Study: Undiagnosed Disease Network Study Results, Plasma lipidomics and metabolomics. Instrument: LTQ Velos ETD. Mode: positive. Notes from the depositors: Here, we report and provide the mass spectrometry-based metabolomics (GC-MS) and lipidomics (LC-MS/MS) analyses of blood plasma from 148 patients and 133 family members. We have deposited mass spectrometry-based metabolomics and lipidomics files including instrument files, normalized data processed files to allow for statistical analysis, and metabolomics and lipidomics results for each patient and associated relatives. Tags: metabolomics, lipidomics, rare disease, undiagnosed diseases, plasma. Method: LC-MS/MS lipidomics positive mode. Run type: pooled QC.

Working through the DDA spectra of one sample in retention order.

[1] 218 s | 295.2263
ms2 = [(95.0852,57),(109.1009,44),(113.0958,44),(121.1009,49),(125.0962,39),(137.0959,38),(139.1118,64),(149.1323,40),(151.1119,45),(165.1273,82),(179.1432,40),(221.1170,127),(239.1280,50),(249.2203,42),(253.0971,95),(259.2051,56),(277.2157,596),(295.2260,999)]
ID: Likely formula C18H30O3 ([M+H]+, ion C18H31O3+). Estimated probability 0.84.

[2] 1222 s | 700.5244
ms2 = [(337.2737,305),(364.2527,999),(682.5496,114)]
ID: Composition C39H75NO7P+; not identified further. Estimated probability 0.98.

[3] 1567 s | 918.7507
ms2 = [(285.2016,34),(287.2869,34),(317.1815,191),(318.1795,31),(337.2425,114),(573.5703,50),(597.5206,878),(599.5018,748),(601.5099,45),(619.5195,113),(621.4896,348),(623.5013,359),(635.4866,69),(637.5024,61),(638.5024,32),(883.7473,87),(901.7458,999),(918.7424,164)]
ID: [M+NH4]+ of TG 56:9, C59H96O6 (rule-based lipid annotation).

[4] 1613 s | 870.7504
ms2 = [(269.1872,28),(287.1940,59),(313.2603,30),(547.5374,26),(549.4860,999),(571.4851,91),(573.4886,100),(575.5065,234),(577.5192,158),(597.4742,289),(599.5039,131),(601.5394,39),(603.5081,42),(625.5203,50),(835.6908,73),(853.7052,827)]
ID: Composition C55H100NO6+; not identified further. Estimated probability 1.00.

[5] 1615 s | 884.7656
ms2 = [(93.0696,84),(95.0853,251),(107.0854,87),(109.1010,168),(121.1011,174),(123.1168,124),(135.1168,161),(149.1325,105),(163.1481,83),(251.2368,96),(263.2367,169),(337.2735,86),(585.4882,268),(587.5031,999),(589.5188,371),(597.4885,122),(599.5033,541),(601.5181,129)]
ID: Level 3: TG 53:5 | C56H98O6 | [M+NH4]+.

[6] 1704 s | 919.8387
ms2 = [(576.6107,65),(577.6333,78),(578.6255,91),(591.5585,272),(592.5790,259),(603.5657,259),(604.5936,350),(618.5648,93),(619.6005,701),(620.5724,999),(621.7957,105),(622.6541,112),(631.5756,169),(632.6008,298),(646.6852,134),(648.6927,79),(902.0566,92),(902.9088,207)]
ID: Composition C57H111N2O6+; not identified further. This ion alone may not settle the call. Estimated probability 0.95.
